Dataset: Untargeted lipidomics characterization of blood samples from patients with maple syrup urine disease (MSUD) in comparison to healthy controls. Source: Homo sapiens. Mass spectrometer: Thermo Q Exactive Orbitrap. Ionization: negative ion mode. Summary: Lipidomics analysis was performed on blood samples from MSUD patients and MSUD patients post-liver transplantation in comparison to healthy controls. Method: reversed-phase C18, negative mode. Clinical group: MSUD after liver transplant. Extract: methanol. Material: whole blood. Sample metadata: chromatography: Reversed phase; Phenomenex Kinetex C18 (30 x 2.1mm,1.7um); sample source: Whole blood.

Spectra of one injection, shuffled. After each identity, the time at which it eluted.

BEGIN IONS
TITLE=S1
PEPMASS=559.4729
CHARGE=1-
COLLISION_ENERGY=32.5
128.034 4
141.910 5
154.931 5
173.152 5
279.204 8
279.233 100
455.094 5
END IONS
Composition C36H63O4-; not identified further. Estimated probability 0.95. tR 2.3 min.
Peak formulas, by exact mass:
279.233 C18H31O2-

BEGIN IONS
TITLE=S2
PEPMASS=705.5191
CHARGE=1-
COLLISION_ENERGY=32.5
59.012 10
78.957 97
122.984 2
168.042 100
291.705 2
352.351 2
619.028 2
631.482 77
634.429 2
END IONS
Composition C37H74N2O8P-; not identified further. Likely class: Sphingolipids. Estimated probability 1.00. tR 2.9 min.
Peak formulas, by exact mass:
168.042 C4H11NO4P-
631.482 C34H68N2O6P-

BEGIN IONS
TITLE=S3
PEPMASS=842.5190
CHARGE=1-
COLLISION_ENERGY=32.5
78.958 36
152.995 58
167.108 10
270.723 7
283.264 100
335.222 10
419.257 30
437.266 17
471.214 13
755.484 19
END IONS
Composition C44H77NO12P-; not identified further. Estimated probability 0.98. tR 2.6 min.
Peak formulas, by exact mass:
152.995 C3H6O5P-
167.108 C10H15O2-
283.264 C18H35O2-
335.222 C20H31O4-
419.257 C28H35O3-
437.266 C21H42O7P-
471.214 C23H36O8P-
755.484 C41H72O10P-

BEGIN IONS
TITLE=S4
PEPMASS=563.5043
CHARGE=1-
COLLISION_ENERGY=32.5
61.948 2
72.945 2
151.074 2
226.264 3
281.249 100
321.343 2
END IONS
Composition C36H67O4-; not identified further. Estimated probability 0.96. tR 2.5 min.
Peak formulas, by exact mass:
281.249 C18H33O2-

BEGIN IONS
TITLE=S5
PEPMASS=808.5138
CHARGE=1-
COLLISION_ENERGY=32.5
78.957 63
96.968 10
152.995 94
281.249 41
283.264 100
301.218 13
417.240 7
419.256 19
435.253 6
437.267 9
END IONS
phosphatidylserine; PS 38:5; C44H76NO10P; [M-H]-. tR 3.0 min.
Peak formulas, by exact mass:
152.995 C3H6O5P-
281.249 C18H33O2-
283.264 C18H35O2-
417.240 C21H38O6P-
419.256 C21H40O6P-
435.253 C28H35O4-
437.267 C21H42O7P-

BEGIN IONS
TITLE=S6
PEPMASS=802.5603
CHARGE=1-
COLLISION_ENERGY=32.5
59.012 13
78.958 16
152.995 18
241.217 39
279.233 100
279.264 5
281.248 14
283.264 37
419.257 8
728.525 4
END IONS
Level 3: PC 15:0_18:2 | C41H78NO8P | [M+CH3COO]-. tR 3.1 min.
Peak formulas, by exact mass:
152.995 C3H6O5P-
241.217 C15H29O2-
279.233 C18H31O2-
281.248 C18H33O2-
283.264 C18H35O2-
419.257 C21H40O6P-

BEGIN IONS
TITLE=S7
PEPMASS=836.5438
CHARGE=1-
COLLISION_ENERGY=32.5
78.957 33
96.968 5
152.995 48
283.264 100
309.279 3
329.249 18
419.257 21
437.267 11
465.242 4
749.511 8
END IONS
Head-group and chain ions give phosphatidylserine: PS 18:0_22:5, C46H80NO10P, [M-H]-. Chain lengths come from the fragments; sn-positions and double-bond positions are open. tR 3.1 min.
Peak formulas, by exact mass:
152.995 C3H6O5P-
283.264 C18H35O2-
419.257 C28H35O3-
437.267 C21H42O7P-
749.511 C43H74O8P-

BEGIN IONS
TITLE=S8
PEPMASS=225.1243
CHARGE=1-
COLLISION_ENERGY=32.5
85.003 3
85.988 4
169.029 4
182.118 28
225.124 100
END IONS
C11H17N2O3-; most likely C11H18N2O3 as [M-H]-. No structure assigned. Estimated probability 0.91. tR 0.0 min.
Peak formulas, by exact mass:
85.988 C2NO3-
182.118 C10H16NO2-
225.124 precursor
Possible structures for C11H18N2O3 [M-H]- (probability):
44% pentobarbital, CCCC(C)C1(CC)C(=O)NC(=O)NC1=O
5% 5-ethyl-5-pentyl-1,3-diazinane-2,4,6-trione, CCCCCC1(CC)C(=O)NC(=O)NC1=O
3% 5-butyl-5-propan-2-yl-1,3-diazinane-2,4,6-trione, CCCCC1(C(C)C)C(=O)NC(=O)NC1=O
48% something else

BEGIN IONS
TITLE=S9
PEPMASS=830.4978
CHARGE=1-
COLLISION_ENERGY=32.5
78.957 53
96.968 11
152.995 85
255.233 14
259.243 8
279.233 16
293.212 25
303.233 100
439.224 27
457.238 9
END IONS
phosphatidylserine; PS 20:4_20:4; C46H74NO10P; [M-H]-. tR 2.9 min.
Peak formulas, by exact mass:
152.995 C3H6O5P-
255.233 C16H31O2-
259.243 C19H31-
279.233 C18H31O2-
293.212 C18H29O3-
303.233 C20H31O2-
439.224 C23H36O6P-

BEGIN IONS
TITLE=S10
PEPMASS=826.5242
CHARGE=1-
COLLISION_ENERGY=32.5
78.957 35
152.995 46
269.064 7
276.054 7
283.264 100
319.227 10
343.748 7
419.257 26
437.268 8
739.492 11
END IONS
Lipid PS 38:4;O (C44H78NO11P, [M-H]-); chains and positions are not fixed. Estimated probability 1.00. tR 2.8 min.
Peak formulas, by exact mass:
152.995 C3H6O5P-
283.264 C18H35O2-
319.227 C20H31O3-
419.257 C28H35O3-
437.268 C28H37O4-

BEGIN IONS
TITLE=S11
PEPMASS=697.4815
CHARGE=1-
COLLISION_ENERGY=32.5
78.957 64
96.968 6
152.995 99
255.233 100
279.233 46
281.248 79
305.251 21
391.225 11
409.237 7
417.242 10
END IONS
[M-H]- of PA 18:1_18:2, C39H71O8P (rule-based lipid annotation). Chain lengths come from the fragments; sn-positions and double-bond positions are open. tR 3.1 min.
Peak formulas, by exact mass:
152.995 C3H6O5P-
255.233 C16H31O2-
279.233 C18H31O2-
281.248 C18H33O2-
391.225 C19H36O6P-

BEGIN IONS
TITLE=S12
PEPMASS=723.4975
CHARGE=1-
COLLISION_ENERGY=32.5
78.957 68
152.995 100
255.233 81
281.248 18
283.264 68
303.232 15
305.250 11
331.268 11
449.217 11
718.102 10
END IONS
Fragments are those of a phosphatidic acid. Mass fits PA 18:0_20:4, C41H73O8P, as [M-H]-. Chain lengths come from the fragments; sn-positions and double-bond positions are open. tR 3.1 min.
Peak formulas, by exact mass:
152.995 C3H6O5P-
255.233 C16H31O2-
281.248 C18H33O2-
283.264 C18H35O2-
303.232 C20H31O2-

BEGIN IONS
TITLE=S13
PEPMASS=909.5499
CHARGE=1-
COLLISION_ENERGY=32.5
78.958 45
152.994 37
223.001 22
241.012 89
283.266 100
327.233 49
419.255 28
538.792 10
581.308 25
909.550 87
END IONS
Level 3: C49H83O13P | [M-H]- | PI 40:6 or isomer. tR 3.0 min.
Peak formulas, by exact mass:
152.994 C3H6O5P-
223.001 C6H8O7P-
241.012 C6H10O8P-
419.255 C21H40O6P-
581.308 C27H50O11P-
909.550 precursor

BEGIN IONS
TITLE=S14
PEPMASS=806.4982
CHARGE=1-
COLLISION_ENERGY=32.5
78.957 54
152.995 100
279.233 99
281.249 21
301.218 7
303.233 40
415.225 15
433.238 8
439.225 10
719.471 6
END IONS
C44H73NO10P-; most likely C44H74NO10P as [M-H]-. No structure assigned. Likely class: Glycerophospholipids. Estimated probability 0.94. tR 2.9 min.
Peak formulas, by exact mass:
152.995 C3H6O5P-
279.233 C18H31O2-
303.233 C20H31O2-
415.225 C21H36O6P-
433.238 C28H33O4-
439.225 C23H36O6P-

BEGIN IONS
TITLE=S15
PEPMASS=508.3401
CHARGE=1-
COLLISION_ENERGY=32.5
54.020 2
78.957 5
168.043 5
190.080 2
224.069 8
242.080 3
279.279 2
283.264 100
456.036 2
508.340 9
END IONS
C25H51NO7P-; most likely C25H52NO7P as [M-H]-. No structure assigned. Likely class: Glycerophospholipids. Estimated probability 0.99. tR 2.4 min.
Peak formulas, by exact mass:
168.043 C4H11NO4P-
224.069 C7H15NO5P-
283.264 C18H35O2-
508.340 precursor
Possible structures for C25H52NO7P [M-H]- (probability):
47% CCCCCCCCCCCCCCCCCC(=O)OCC(O)COP(=O)(O)OCCN(C)C
53% something else

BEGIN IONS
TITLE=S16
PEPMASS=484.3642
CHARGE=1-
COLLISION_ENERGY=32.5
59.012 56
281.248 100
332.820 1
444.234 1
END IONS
Composition C27H50NO6-; not identified further. Estimated probability 0.91. tR 2.1 min.
Peak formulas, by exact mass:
281.248 C18H33O2-

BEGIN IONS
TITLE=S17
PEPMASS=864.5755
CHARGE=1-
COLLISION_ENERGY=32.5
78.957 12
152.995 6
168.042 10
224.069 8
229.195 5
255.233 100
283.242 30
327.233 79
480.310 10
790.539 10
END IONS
PC 16:0_22:6, C46H80NO8P, [M+CH3COO]-; phosphatidylcholine by its class-specific fragments. Chain lengths come from the fragments; sn-positions and double-bond positions are open. tR 3.2 min.
Peak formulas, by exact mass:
152.995 C3H6O5P-
168.042 C4H11NO4P-
224.069 C7H15NO5P-
229.195 C17H25-
255.233 C16H31O2-
283.242 C21H31-
327.233 C22H31O2-
480.310 C30H42NO4-
790.539 C45H77NO8P-

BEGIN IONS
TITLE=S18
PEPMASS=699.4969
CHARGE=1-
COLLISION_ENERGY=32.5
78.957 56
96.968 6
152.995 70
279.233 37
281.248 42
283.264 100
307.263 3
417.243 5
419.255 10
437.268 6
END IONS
PA 36:2, C39H73O8P, [M-H]-; phosphatidic acid by its class-specific fragments. Sum composition; the individual chains are not resolved. tR 3.1 min.
Peak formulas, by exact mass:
152.995 C3H6O5P-
279.233 C18H31O2-
281.248 C18H33O2-
283.264 C18H35O2-
419.255 C21H40O6P-

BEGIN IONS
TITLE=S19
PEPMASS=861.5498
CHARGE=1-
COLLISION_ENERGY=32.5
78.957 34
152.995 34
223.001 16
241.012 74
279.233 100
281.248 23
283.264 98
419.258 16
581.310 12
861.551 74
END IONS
PI 18:0_18:2, C45H83O13P, [M-H]-; phosphatidylinositol by its class-specific fragments. tR 3.0 min.
Peak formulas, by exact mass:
152.995 C3H6O5P-
223.001 C6H8O7P-
241.012 C6H10O8P-
279.233 C18H31O2-
281.248 C18H33O2-
283.264 C18H35O2-
419.258 C28H35O3-
861.551 precursor

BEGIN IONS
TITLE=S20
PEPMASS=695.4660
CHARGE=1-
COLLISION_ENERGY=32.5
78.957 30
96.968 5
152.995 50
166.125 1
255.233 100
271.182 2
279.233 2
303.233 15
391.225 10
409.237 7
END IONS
Fragments are those of a phosphatidic acid. Mass fits PA 16:0_20:4, C39H69O8P, as [M-H]-. Double-bond positions are not determined. tR 3.0 min.
Peak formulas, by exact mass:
152.995 C3H6O5P-
255.233 C16H31O2-
303.233 C20H31O2-
391.225 C19H36O6P-

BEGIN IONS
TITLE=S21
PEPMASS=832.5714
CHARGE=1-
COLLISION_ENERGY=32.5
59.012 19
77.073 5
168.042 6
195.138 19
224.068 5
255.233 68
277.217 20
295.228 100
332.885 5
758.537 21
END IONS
Level 3: C42H80NO9P | [M+CH3COO]- | PC 34:2;O or isomer. Only the total of carbons and double bonds is known. tR 2.8 min.
Peak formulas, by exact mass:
168.042 C4H11NO4P-
195.138 C12H19O2-
224.068 C7H15NO5P-
255.233 C16H31O2-
277.217 C18H29O2-
295.228 C18H31O3-

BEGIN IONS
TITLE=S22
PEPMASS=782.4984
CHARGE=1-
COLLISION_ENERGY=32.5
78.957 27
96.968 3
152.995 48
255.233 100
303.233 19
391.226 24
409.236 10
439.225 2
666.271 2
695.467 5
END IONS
Head-group and chain ions give phosphatidylserine: PS 16:0_20:4, C42H74NO10P, [M-H]-. Chain lengths come from the fragments; sn-positions and double-bond positions are open. tR 2.9 min.
Peak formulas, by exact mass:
152.995 C3H6O5P-
255.233 C16H31O2-
303.233 C20H31O2-
391.226 C26H31O3-
409.236 C19H38O7P-

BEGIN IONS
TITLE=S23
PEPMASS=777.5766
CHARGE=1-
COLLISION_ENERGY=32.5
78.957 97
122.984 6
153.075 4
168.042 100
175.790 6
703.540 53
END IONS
C41H82N2O9P-; most likely C39H79N2O7P as [M+CH3COO]-. No structure assigned. Estimated probability 0.95. tR 3.1 min.
Peak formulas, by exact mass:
122.984 C2H4O4P-
168.042 C4H11NO4P-
703.540 C38H76N2O7P-

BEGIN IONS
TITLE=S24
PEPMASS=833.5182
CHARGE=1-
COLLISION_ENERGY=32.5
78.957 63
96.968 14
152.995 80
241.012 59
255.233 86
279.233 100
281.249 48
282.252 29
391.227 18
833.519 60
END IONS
[M-H]- of PI 16:0_18:2, C43H79O13P (rule-based lipid annotation). Double-bond positions are not determined. tR 2.9 min.
Peak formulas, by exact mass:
152.995 C3H6O5P-
241.012 C6H10O8P-
255.233 C16H31O2-
279.233 C18H31O2-
281.249 C18H33O2-
391.227 C26H31O3-
833.519 precursor

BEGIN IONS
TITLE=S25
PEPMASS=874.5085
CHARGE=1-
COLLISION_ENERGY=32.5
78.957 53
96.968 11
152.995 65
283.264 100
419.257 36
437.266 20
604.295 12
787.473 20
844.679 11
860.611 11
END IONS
Composition C44H77NO14P-; not identified further. Estimated probability 0.97. tR 2.4 min.
Peak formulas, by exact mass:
152.995 C3H6O5P-
283.264 C18H35O2-
419.257 C28H35O3-
437.266 C21H42O7P-
787.473 C41H72O12P-

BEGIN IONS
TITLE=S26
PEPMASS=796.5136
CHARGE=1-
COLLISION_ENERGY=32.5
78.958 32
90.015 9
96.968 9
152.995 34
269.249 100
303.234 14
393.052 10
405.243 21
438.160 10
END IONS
C43H75NO10P-; most likely C43H76NO10P as [M-H]-. No structure assigned. Likely class: Glycerophospholipids. Estimated probability 0.97. tR 3.0 min.
Peak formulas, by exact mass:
152.995 C3H6O5P-
269.249 C17H33O2-
405.243 C27H33O3-

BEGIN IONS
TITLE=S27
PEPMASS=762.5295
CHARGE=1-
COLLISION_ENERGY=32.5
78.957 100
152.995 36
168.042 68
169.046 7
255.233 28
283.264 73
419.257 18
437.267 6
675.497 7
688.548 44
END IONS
phosphatidylserine; PS 16:0_18:0; C40H78NO10P; [M-H]-. The spectrum gives chain length, not branching or attachment site. tR 3.1 min.
Peak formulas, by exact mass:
152.995 C3H6O5P-
168.042 C4H11NO4P-
255.233 C16H31O2-
283.264 C18H35O2-
437.267 C21H42O7P-

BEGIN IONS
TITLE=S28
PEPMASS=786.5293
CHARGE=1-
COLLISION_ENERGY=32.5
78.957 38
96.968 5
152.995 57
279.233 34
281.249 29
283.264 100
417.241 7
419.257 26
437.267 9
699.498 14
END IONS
PS 36:2, C42H78NO10P, [M-H]-; phosphatidylserine by its class-specific fragments. Only the total of carbons and double bonds is known. tR 3.1 min.
Peak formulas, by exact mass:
152.995 C3H6O5P-
279.233 C18H31O2-
281.249 C18H33O2-
283.264 C18H35O2-
417.241 C21H38O6P-
419.257 C21H40O6P-
437.267 C21H42O7P-

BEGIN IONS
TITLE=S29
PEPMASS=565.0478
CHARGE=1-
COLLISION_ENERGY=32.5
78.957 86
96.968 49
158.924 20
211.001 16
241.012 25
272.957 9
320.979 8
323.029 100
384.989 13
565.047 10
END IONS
C15H24N2O17P2, seen as [M-H]-. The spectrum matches Uridine diphosphate glucose, O=c1nc(O)ccn1C1OC(COP(=O)(O)OP(=O)(O)OC2OC(CO)C(O)C(O)C2O)C(O)C1O (MSI level 2). A positional isomer or stereoisomer could give the same spectrum. tR 0.2 min.
Peak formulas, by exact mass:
211.001 C5H8O7P-
241.012 C6H10O8P-
565.047 precursor

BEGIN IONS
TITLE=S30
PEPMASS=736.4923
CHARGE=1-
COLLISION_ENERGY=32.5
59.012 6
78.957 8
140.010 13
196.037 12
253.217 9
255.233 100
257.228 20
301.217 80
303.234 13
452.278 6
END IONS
Lipid: PE 16:0_20:5 (C41H72NO8P, [M-H]-). Double-bond positions are not determined. tR 3.1 min.
Peak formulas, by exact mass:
140.010 C2H7NO4P-
196.037 C5H11NO5P-
253.217 C16H29O2-
255.233 C16H31O2-
257.228 C19H29-
301.217 C20H29O2-
452.278 C21H43NO7P-

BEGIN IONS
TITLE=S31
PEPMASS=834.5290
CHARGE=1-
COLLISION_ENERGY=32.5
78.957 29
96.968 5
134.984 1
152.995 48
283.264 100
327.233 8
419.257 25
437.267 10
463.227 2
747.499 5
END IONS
PS 18:0_22:6, C46H78NO10P, [M-H]-; phosphatidylserine by its class-specific fragments. Double-bond positions are not determined. tR 3.1 min.
Peak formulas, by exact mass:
152.995 C3H6O5P-
283.264 C18H35O2-
327.233 C22H31O2-
419.257 C21H40O6P-
437.267 C21H42O7P-

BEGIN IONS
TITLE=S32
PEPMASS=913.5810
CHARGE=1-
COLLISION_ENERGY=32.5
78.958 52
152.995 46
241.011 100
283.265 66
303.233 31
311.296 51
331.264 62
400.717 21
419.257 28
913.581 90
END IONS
[M-H]- of PI 40:4, C49H87O13P (rule-based lipid annotation). tR 3.1 min.
Peak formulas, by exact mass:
152.995 C3H6O5P-
241.011 C6H10O8P-
303.233 C20H31O2-
419.257 C21H40O6P-
913.581 precursor

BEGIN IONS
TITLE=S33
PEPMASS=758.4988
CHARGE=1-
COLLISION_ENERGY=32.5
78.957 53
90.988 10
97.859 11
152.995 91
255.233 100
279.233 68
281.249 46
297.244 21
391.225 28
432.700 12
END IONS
C40H73NO10P-; most likely C40H74NO10P as [M-H]-. No structure assigned. Likely class: Glycerophospholipids. Estimated probability 0.97. tR 3.0 min.
Peak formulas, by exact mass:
152.995 C3H6O5P-
255.233 C16H31O2-
279.233 C18H31O2-
297.244 C18H33O3-
391.225 C19H36O6P-

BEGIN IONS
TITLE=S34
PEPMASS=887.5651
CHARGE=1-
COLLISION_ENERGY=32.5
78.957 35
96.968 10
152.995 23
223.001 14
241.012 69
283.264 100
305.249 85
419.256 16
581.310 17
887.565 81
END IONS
Fragments are those of a phosphatidylinositol. Mass fits PI 18:0_20:3, C47H85O13P, as [M-H]-. Chain lengths come from the fragments; sn-positions and double-bond positions are open. tR 3.1 min.
Peak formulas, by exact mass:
152.995 C3H6O5P-
223.001 C6H8O7P-
241.012 C6H10O8P-
283.264 C18H35O2-
305.249 C20H33O2-
419.256 C21H40O6P-
887.565 precursor

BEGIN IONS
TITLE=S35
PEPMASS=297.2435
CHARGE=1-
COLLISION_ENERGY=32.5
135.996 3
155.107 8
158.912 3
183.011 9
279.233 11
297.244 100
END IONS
C18H33O3-; most likely C18H34O3 as [M-H]-. No structure assigned. Estimated probability 0.91. tR 1.7 min.
Peak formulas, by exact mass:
155.107 C9H15O2-
279.233 C18H31O2-
297.244 precursor

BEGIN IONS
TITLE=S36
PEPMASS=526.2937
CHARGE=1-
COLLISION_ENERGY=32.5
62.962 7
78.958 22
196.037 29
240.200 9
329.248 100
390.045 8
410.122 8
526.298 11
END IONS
Lipid: LPE 22:5 (C27H46NO7P, [M-H]-). tR 2.1 min.
Peak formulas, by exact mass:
196.037 C5H11NO5P-
329.248 C22H33O2-
526.298 precursor
